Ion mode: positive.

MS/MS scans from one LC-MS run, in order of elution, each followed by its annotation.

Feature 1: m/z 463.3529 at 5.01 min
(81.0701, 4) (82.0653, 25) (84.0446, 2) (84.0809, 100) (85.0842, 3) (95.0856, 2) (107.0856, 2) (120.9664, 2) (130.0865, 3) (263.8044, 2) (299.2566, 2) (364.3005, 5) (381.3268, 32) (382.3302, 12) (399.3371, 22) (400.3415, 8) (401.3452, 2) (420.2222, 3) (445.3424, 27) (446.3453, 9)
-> Ion formula probably C27H47N2O4+. Estimated probability 0.77.
Peak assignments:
  445.3424 C27H45N2O3+ (H2O lost)
  399.3371 C26H43N2O+ (CH2O2 + H2O lost)
  381.3268 C26H41N2+ (CH6O4 lost)
  364.3005 C26H38N+ (CH9NO4 lost)
  84.0809 C5H10N+
  82.0653 C5H8N+

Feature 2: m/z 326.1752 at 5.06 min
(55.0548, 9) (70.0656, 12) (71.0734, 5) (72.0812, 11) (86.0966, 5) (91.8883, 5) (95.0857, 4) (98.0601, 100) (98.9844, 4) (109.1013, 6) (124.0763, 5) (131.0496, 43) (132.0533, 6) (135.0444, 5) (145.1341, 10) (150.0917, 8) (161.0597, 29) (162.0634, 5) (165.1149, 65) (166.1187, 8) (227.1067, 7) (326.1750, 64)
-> Composition C20H24NO3+; not identified further. Class: Benzodioxoles. Estimated probability 1.00.
Peak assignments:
  326.1750 C20H24NO3+ precursor
  227.1067 C15H15O2+ (C5H9NO lost)
  165.1149 C10H15NO+•
  161.0597 C10H9O2+ (C10H15NO lost)
  150.0917 C9H12NO+ (C11H12O2 lost)
  135.0444 C8H7O2+ (C12H17NO lost)
  131.0496 C9H7O+ (C11H17NO2 lost)
  124.0763 C7H10NO+
  109.1013 C8H13+
  98.0601 C5H8NO+
  95.0857 C7H11+
  86.0966 C5H12N+
  72.0812 C4H10N+
  70.0656 C4H8N+
  55.0548 C4H7+

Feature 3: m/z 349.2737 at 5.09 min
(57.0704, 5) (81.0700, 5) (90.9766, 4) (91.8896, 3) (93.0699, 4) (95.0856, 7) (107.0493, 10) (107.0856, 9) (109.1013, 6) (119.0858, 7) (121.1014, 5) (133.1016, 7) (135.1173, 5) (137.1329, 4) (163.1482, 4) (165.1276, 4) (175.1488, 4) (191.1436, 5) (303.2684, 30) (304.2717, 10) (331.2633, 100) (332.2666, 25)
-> Composition C22H37O3+; not identified further. Estimated probability 1.00.
Peak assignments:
  331.2633 C22H35O2+ (H2O lost)
  303.2684 C21H35O+ (CH2O2 lost)
  191.1436 C13H19O+ (C9H18O2 lost)
  165.1276 C11H17O+ (C11H20O2 lost)
  163.1482 C12H19+ (C10H18O3 lost)
  135.1173 C10H15+
  133.1016 C10H13+
  121.1014 C9H13+
  119.0858 C9H11+
  109.1013 C8H13+
  107.0856 C8H11+
  107.0493 C7H7O+
  95.0856 C7H11+
  93.0699 C7H9+
  81.0700 C6H9+
  57.0704 C4H9+

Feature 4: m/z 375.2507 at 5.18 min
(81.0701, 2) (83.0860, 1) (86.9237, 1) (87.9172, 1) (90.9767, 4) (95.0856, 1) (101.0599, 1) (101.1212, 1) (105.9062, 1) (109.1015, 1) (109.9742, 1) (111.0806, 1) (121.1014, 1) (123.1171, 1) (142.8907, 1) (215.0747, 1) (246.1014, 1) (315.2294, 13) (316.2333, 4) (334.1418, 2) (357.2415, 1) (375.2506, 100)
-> Ion C21H36NaO4+, likely [M+Na]+ of C21H36O4; structure open. Estimated probability 0.94.
Peak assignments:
  375.2506 C21H36NaO4+ precursor
  357.2415 C21H34NaO3+ (H2O lost)
  315.2294 C19H32NaO2+ (C2H4O2 lost)
  123.1171 C9H15+
  121.1014 C9H13+
  111.0806 C7H11O+
  109.1015 C8H13+
  101.0599 C5H9O2+
  95.0856 C7H11+
  83.0860 C6H11+
  81.0701 C6H9+

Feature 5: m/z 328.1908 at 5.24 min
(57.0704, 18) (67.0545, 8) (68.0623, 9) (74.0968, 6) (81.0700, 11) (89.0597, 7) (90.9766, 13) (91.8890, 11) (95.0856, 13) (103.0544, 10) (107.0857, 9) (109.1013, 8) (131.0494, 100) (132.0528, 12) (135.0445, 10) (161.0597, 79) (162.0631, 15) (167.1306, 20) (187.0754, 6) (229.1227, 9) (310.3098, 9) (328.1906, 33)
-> Composition C20H26NO3+; not identified further. Class: Benzodioxoles. Estimated probability 1.00.
Peak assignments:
  328.1906 C20H26NO3+ precursor
  229.1227 C15H17O2+ (C5H9NO lost)
  187.0754 C12H11O2+ (C8H15NO lost)
  161.0597 C10H9O2+ (C10H17NO lost)
  135.0445 C8H7O2+ (C12H19NO lost)
  131.0494 C9H7O+ (C11H19NO2 lost)
  109.1013 C8H13+
  107.0857 C8H11+
  103.0544 C8H7+
  95.0856 C7H11+
  81.0700 C6H9+
  74.0968 C4H12N+
  67.0545 C5H7+
  57.0704 C4H9+

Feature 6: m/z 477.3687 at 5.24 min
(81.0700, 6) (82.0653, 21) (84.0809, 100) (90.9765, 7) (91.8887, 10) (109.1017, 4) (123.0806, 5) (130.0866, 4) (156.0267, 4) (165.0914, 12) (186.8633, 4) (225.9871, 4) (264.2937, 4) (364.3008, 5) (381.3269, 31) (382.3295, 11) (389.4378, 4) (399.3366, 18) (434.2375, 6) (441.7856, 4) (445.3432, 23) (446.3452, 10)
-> Composition C28H49N2O4+; not identified further. Estimated probability 0.93.
Peak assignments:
  445.3432 C27H45N2O3+ (CH4O lost)
  399.3366 C26H43N2O+ (C2H6O3 lost)
  381.3269 C26H41N2+ (C2H8O4 lost)
  364.3008 C26H38N+ (C2H11NO4 lost)
  165.0914 C10H13O2+
  130.0866 C6H12NO2+
  123.0806 C8H11O+
  84.0809 C5H10N+
  82.0653 C5H8N+
  81.0700 C6H9+

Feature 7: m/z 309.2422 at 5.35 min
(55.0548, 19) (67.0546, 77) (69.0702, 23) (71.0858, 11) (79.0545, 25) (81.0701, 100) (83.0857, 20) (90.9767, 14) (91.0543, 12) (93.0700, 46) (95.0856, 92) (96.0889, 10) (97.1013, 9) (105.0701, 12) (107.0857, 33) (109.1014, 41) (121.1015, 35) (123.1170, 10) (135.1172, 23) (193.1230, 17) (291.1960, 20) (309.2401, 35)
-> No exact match. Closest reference: FA 18:2 ([M+H-H2O]+ 263.2369), shifted by +46.0055 (+CH2O2). That gives C19H33O3+. Treat the relationship as a lead only.
Peak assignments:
  309.2401 C19H33O3+ precursor
  193.1230 C12H17O2+ (C7H16O lost)
  135.1172 C10H15+ (C9H18O3 lost)
  123.1170 C9H15+ (C10H18O3 lost)
  121.1015 C9H13+ (C10H20O3 lost)
  109.1014 C8H13+
  107.0857 C8H11+
  105.0701 C8H9+
  97.1013 C7H13+
  95.0856 C7H11+
  93.0700 C7H9+
  91.0543 C7H7+
  83.0857 C6H11+
  81.0701 C6H9+
  79.0545 C6H7+
  71.0858 C5H11+
  69.0702 C5H9+
  67.0546 C5H7+
  55.0548 C4H7+

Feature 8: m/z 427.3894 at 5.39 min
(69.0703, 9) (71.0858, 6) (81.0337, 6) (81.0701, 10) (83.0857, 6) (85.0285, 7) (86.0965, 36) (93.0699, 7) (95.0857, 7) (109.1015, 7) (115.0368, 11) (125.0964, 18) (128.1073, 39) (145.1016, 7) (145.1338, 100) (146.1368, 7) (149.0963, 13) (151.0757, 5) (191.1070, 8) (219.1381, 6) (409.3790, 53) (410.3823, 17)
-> Ion C25H51N2O3+, likely [M+H]+ of C25H50N2O3; structure open. Estimated probability 0.94.
Possible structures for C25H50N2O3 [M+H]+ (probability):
  CCCCCCC(O)CCCCCCCCCCC(=O)NCCCCCNC(C)=O (in silico) (0.13)
  something else (0.87)
Peak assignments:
  409.3790 C25H49N2O2+ (H2O lost)
  219.1381 C14H19O2+
  191.1070 C12H15O2+
  151.0757 C9H11O2+
  149.0963 C10H13O+
  145.1338 C7H17N2O+
  145.1016 C11H13+
  128.1073 C7H14NO+
  125.0964 C8H13O+
  109.1015 C8H13+
  95.0857 C7H11+
  93.0699 C7H9+
  86.0965 C5H12N+
  85.0285 C4H5O2+
  83.0857 C6H11+
  81.0701 C6H9+
  81.0337 C5H5O+
  71.0858 C5H11+
  69.0703 C5H9+

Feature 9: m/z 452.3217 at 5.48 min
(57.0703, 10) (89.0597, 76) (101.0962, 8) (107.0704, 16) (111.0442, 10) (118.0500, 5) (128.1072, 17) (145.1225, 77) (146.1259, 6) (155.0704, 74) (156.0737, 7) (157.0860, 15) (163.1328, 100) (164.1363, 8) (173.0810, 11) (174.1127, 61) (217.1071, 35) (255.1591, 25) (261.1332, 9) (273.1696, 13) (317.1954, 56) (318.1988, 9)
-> Composition C22H46NO8+; not identified further. Estimated probability 1.00.
Peak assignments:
  217.1071 C10H17O5+
  174.1127 C8H16NO3+
  173.0810 C8H13O4+
  163.1328 C8H19O3+
  157.0860 C8H13O3+
  155.0704 C8H11O3+
  145.1225 C8H17O2+
  111.0442 C6H7O2+
  107.0704 C4H11O3+
  101.0962 C6H13O+
  89.0597 C4H9O2+
  57.0703 C4H9+

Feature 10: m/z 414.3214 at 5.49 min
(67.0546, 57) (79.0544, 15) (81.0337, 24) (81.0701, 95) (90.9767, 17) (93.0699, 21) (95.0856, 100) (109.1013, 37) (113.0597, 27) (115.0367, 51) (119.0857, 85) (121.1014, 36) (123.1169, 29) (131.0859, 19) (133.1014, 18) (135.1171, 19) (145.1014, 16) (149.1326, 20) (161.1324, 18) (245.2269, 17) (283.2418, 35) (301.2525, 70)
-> Ion C23H44NO5+, likely [M+NH4]+ of C23H40O5; structure open. Estimated probability 0.96.
Peak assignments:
  301.2525 C21H33O+ (C2H11NO4 lost)
  283.2418 C21H31+ (C2H13NO5 lost)
  161.1324 C12H17+
  149.1326 C11H17+
  145.1014 C11H13+
  135.1171 C10H15+
  133.1014 C10H13+
  131.0859 C10H11+
  123.1169 C9H15+
  121.1014 C9H13+
  119.0857 C9H11+
  113.0597 C6H9O2+
  109.1013 C8H13+
  95.0856 C7H11+
  93.0699 C7H9+
  81.0701 C6H9+
  81.0337 C5H5O+
  79.0544 C6H7+
  67.0546 C5H7+

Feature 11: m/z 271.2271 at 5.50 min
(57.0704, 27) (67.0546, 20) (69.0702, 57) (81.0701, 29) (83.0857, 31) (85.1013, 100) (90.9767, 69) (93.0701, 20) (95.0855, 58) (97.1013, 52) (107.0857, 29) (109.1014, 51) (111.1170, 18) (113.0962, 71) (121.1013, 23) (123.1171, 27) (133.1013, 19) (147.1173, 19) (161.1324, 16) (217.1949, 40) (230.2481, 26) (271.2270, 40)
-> Ion C16H31O3+, likely [M+H]+ of C16H30O3; structure open. Class: Fatty Acyls. Estimated probability 0.93.
Possible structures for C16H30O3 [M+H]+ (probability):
  10-keto palmitic acid, CCCCCCC(=O)CCCCCCCCC(=O)O (0.30)
  something else (0.70)
Peak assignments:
  271.2270 C16H31O3+ precursor
  217.1949 C16H25+ (3 H2O lost)
  147.1173 C11H15+ (C5H16O3 lost)
  133.1013 C10H13+ (C6H18O3 lost)
  123.1171 C9H15+ (C7H16O3 lost)
  121.1013 C9H13+ (C7H18O3 lost)
  113.0962 C7H13O+ (C9H18O2 lost)
  111.1170 C8H15+ (C8H16O3 lost)
  109.1014 C8H13+ (C8H18O3 lost)
  107.0857 C8H11+ (C8H20O3 lost)
  97.1013 C7H13+ (C9H18O3 lost)
  95.0855 C7H11+ (C9H20O3 lost)
  93.0701 C7H9+ (C9H22O3 lost)
  85.1013 C6H13+ (C10H18O3 lost)
  83.0857 C6H11+ (C10H20O3 lost)
  81.0701 C6H9+ (C10H22O3 lost)
  69.0702 C5H9+
  67.0546 C5H7+
  57.0704 C4H9+

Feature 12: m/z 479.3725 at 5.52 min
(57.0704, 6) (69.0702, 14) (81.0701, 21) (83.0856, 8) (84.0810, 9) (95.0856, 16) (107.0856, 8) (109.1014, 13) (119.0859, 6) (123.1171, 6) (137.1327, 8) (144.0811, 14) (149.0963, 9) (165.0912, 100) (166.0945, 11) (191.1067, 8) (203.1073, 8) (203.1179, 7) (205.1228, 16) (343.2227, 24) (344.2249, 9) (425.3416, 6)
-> Ion C29H51O5+, likely [M+H]+ of C29H50O5; structure open. Class: Prenol lipids. Estimated probability 0.94.
Possible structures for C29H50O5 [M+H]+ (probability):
  Cc1c(C)c2c(c(C)c1O)CCC(C)(CCCC(C)CCCC(C)(O)CCC(O)C(C)(C)O)O2 (0.30)
  Cc1c(C)c2c(c(C)c1O)CCC(C)(CCCC(CO)CCCC(CO)CCCC(C)CO)O2 (0.12)
  CCC(O)C(O)CCC(C)(O)CCCC(C)CCCC1(C)CCc2c(C)c(O)c(C)c(C)c2O1 (0.06)
  something else (0.52)
Peak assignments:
  425.3416 C29H45O2+ (3 H2O lost)
  205.1228 C13H17O2+
  203.1073 C13H15O2+
  191.1067 C12H15O2+
  165.0912 C10H13O2+
  149.0963 C10H13O+
  137.1327 C10H17+
  123.1171 C9H15+
  119.0859 C9H11+
  109.1014 C8H13+
  107.0856 C8H11+
  95.0856 C7H11+
  83.0856 C6H11+
  81.0701 C6H9+
  69.0702 C5H9+
  57.0704 C4H9+

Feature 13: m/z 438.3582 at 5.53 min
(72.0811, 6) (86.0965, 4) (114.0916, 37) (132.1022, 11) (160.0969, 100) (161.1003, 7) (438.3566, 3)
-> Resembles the [M+H]+ spectrum of FA 19:1 amide of leucine (m/z 410.3629); the precursor differs by +CO. So [M+H]+ of C26H47NO4. The scaffold is a hypothesis.
Peak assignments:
  438.3566 C26H48NO4+ precursor
  160.0969 C7H14NO3+
  132.1022 C6H14NO2+
  114.0916 C6H12NO+
  86.0965 C5H12N+

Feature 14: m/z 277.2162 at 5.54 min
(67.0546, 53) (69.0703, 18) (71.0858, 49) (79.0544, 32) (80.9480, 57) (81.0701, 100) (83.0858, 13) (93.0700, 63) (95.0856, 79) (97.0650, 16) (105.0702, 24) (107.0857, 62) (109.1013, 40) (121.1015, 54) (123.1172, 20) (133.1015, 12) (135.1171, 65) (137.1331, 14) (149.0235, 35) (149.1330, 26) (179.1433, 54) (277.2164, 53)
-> Composition C18H29O2+; not identified further. Estimated probability 1.00.
Peak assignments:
  277.2164 C18H29O2+ precursor
  179.1433 C12H19O+ (C6H10O lost)
  149.1330 C11H17+ (C7H12O2 lost)
  137.1331 C10H17+ (C8H12O2 lost)
  135.1171 C10H15+ (C8H14O2 lost)
  133.1015 C10H13+ (C8H16O2 lost)
  123.1172 C9H15+ (C9H14O2 lost)
  121.1015 C9H13+ (C9H16O2 lost)
  109.1013 C8H13+ (C10H16O2 lost)
  107.0857 C8H11+ (C10H18O2 lost)
  105.0702 C8H9+ (C10H20O2 lost)
  97.0650 C6H9O+ (C12H20O lost)
  95.0856 C7H11+ (C11H18O2 lost)
  93.0700 C7H9+ (C11H20O2 lost)
  83.0858 C6H11+ (C12H18O2 lost)
  81.0701 C6H9+ (C12H20O2 lost)
  79.0544 C6H7+ (C12H22O2 lost)
  71.0858 C5H11+
  69.0703 C5H9+
  67.0546 C5H7+

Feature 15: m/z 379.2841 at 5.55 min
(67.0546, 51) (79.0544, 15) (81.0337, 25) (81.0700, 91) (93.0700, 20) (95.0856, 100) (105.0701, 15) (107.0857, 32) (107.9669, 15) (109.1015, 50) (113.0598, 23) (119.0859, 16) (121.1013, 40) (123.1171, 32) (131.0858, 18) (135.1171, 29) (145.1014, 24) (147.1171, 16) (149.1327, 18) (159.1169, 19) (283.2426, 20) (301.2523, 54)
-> Ion C23H39O4+, likely [M+H]+ of C23H38O4; structure open. Estimated probability 0.81.
Possible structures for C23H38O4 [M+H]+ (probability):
  Persenone A, CCCCCC=CCC=CCCCCCC=CC(=O)CC(O)COC(C)=O (0.18)
  something else (0.82)
Peak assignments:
  301.2523 C21H33O+ (C2H6O3 lost)
  283.2426 C21H31+ (C2H8O4 lost)
  159.1169 C12H15+
  149.1327 C11H17+
  147.1171 C11H15+
  145.1014 C11H13+
  135.1171 C10H15+
  131.0858 C10H11+
  123.1171 C9H15+
  121.1013 C9H13+
  119.0859 C9H11+
  113.0598 C6H9O2+
  109.1015 C8H13+
  107.0857 C8H11+
  105.0701 C8H9+
  95.0856 C7H11+
  93.0700 C7H9+
  81.0700 C6H9+
  81.0337 C5H5O+
  79.0544 C6H7+
  67.0546 C5H7+

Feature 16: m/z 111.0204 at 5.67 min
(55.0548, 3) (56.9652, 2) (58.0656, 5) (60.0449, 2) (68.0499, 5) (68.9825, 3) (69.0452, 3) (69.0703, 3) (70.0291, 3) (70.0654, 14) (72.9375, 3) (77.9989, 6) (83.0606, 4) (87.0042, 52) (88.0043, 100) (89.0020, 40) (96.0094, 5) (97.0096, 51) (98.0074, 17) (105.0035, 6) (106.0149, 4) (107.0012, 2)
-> Not annotated.

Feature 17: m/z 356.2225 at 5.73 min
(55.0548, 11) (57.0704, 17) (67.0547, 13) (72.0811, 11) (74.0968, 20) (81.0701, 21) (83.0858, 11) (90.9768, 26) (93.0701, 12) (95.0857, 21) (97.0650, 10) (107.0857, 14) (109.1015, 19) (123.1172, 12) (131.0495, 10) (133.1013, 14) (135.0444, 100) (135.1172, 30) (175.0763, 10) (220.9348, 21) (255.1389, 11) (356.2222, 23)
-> Composition C22H30NO3+; not identified further. Estimated probability 0.97.
Peak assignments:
  356.2222 C22H30NO3+ precursor
  255.1389 C17H19O2+ (C5H11NO lost)
  175.0763 C11H11O2+ (C11H19NO lost)
  135.1172 C10H15+
  135.0444 C8H7O2+
  133.1013 C10H13+
  131.0495 C9H7O+
  123.1172 C9H15+
  109.1015 C8H13+
  107.0857 C8H11+
  97.0650 C6H9O+
  95.0857 C7H11+
  93.0701 C7H9+
  83.0858 C6H11+
  81.0701 C6H9+
  74.0968 C4H12N+
  72.0811 C4H10N+
  67.0547 C5H7+
  57.0704 C4H9+
  55.0548 C4H7+

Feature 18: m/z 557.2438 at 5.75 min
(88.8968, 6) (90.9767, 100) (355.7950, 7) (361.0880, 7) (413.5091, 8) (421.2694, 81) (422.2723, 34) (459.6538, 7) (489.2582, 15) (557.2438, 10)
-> No confident match or formula.

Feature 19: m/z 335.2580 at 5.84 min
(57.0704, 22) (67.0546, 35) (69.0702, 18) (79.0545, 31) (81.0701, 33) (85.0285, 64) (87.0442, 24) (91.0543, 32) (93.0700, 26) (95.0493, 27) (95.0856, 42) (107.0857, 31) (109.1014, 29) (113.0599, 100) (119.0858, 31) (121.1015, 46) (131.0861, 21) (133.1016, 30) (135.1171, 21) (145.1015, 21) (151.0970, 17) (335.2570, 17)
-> Composition C21H35O3+; not identified further. Estimated probability 1.00.
Peak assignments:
  335.2570 C21H35O3+ precursor
  145.1015 C11H13+ (C10H22O3 lost)
  135.1171 C10H15+
  133.1016 C10H13+
  131.0861 C10H11+
  121.1015 C9H13+
  119.0858 C9H11+
  113.0599 C6H9O2+
  109.1014 C8H13+
  107.0857 C8H11+
  95.0856 C7H11+
  95.0493 C6H7O+
  93.0700 C7H9+
  91.0543 C7H7+
  87.0442 C4H7O2+
  85.0285 C4H5O2+
  81.0701 C6H9+
  79.0545 C6H7+
  69.0702 C5H9+
  67.0546 C5H7+
  57.0704 C4H9+

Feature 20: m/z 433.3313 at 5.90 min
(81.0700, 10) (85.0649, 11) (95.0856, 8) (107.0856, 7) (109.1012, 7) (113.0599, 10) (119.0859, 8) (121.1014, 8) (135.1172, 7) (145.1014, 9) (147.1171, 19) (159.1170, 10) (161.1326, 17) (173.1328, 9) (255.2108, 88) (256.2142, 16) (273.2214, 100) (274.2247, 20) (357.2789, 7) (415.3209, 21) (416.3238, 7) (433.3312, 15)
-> Composition C27H45O4+; not identified further. Estimated probability 1.00.
Peak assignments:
  433.3312 C27H45O4+ precursor
  415.3209 C27H43O3+ (H2O lost)
  357.2789 C24H37O2+ (C3H8O2 lost)
  273.2214 C19H29O+ (C8H16O3 lost)
  255.2108 C19H27+ (C8H18O4 lost)
  173.1328 C13H17+
  161.1326 C12H17+
  159.1170 C12H15+
  147.1171 C11H15+
  145.1014 C11H13+
  135.1172 C10H15+
  121.1014 C9H13+
  119.0859 C9H11+
  113.0599 C6H9O2+
  109.1012 C8H13+
  107.0856 C8H11+
  95.0856 C7H11+
  85.0649 C5H9O+
  81.0700 C6H9+

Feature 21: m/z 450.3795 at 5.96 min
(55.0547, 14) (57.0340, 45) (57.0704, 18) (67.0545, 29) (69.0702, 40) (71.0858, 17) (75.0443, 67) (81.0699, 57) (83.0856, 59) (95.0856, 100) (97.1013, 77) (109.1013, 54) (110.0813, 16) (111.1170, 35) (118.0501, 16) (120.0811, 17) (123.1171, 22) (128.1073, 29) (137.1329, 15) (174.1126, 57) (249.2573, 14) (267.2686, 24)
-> Composition C24H52NO6+; not identified further. Estimated probability 0.98.
Peak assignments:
  174.1126 C8H16NO3+
  137.1329 C10H17+
  123.1171 C9H15+
  111.1170 C8H15+
  109.1013 C8H13+
  97.1013 C7H13+
  95.0856 C7H11+
  83.0856 C6H11+
  81.0699 C6H9+
  75.0443 C3H7O2+
  71.0858 C5H11+
  69.0702 C5H9+
  67.0545 C5H7+
  57.0704 C4H9+
  57.0340 C3H5O+
  55.0547 C4H7+

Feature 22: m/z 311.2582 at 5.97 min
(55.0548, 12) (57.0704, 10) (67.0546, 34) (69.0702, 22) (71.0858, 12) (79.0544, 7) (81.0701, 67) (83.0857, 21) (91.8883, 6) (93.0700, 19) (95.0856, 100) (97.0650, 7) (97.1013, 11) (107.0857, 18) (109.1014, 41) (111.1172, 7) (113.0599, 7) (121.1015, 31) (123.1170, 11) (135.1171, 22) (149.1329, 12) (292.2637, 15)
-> Composition C19H35O3+; not identified further. Class: Fatty Acyls. Estimated probability 1.00.
Peak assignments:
  149.1329 C11H17+ (C8H18O3 lost)
  135.1171 C10H15+ (C9H20O3 lost)
  123.1170 C9H15+ (C10H20O3 lost)
  121.1015 C9H13+ (C10H22O3 lost)
  113.0599 C6H9O2+ (C13H26O lost)
  111.1172 C8H15+
  109.1014 C8H13+
  107.0857 C8H11+
  97.1013 C7H13+
  97.0650 C6H9O+
  95.0856 C7H11+
  93.0700 C7H9+
  83.0857 C6H11+
  81.0701 C6H9+
  79.0544 C6H7+
  71.0858 C5H11+
  69.0702 C5H9+
  67.0546 C5H7+
  57.0704 C4H9+
  55.0548 C4H7+

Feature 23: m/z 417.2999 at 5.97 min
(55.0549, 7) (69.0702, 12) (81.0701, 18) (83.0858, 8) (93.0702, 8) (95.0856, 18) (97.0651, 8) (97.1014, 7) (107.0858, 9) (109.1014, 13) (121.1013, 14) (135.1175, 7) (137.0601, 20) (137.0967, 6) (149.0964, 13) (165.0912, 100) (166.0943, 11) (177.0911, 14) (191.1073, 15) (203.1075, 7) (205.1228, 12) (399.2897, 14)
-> Composition C26H41O4+; not identified further. Estimated probability 0.99.
Peak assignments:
  399.2897 C26H39O3+ (H2O lost)
  205.1228 C13H17O2+
  203.1075 C13H15O2+
  191.1073 C12H15O2+
  177.0911 C11H13O2+
  165.0912 C10H13O2+
  149.0964 C10H13O+
  137.0967 C9H13O+
  137.0601 C8H9O2+
  135.1175 C10H15+
  121.1013 C9H13+
  109.1014 C8H13+
  107.0858 C8H11+
  97.1014 C7H13+
  97.0651 C6H9O+
  95.0856 C7H11+
  93.0702 C7H9+
  83.0858 C6H11+
  81.0701 C6H9+
  69.0702 C5H9+
  55.0549 C4H7+

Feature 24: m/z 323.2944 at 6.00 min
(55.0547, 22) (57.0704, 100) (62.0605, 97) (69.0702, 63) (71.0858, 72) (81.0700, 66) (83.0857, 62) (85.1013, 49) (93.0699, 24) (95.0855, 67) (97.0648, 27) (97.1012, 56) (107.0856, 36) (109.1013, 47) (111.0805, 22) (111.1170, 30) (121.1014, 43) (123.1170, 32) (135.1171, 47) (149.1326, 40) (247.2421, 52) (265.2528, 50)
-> Composition C21H39O2+; not identified further. Class: Fatty Acyls. Estimated probability 1.00.
Peak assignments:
  265.2528 C18H33O+ (C3H6O lost)
  247.2421 C18H31+ (C3H8O2 lost)
  149.1326 C11H17+ (C10H22O2 lost)
  135.1171 C10H15+ (C11H24O2 lost)
  123.1170 C9H15+
  121.1014 C9H13+
  111.1170 C8H15+
  111.0805 C7H11O+
  109.1013 C8H13+
  107.0856 C8H11+
  97.1012 C7H13+
  97.0648 C6H9O+
  95.0855 C7H11+
  93.0699 C7H9+
  85.1013 C6H13+
  83.0857 C6H11+
  81.0700 C6H9+
  71.0858 C5H11+
  69.0702 C5H9+
  57.0704 C4H9+
  55.0547 C4H7+

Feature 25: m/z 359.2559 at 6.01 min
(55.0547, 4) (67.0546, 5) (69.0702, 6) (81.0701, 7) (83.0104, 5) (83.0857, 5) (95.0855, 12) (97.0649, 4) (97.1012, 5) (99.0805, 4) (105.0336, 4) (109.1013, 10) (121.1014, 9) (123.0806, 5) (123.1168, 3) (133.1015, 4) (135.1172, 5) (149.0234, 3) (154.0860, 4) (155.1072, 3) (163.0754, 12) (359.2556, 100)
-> Composition C21H36NaO3+; not identified further. Another ion of the same compound would help confirm this. Estimated probability 0.97.
Peak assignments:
  359.2556 C21H36NaO3+ precursor
  163.0754 C10H11O2+ (C11H25NaO lost)
  155.1072 C9H15O2+
  135.1172 C10H15+
  133.1015 C10H13+
  123.1168 C9H15+
  123.0806 C8H11O+
  121.1014 C9H13+
  109.1013 C8H13+
  105.0336 C7H5O+
  99.0805 C6H11O+
  97.1012 C7H13+
  97.0649 C6H9O+
  95.0855 C7H11+
  83.0857 C6H11+
  83.0104 C2H4NaO2+
  81.0701 C6H9+
  69.0702 C5H9+
  67.0546 C5H7+
  55.0547 C4H7+
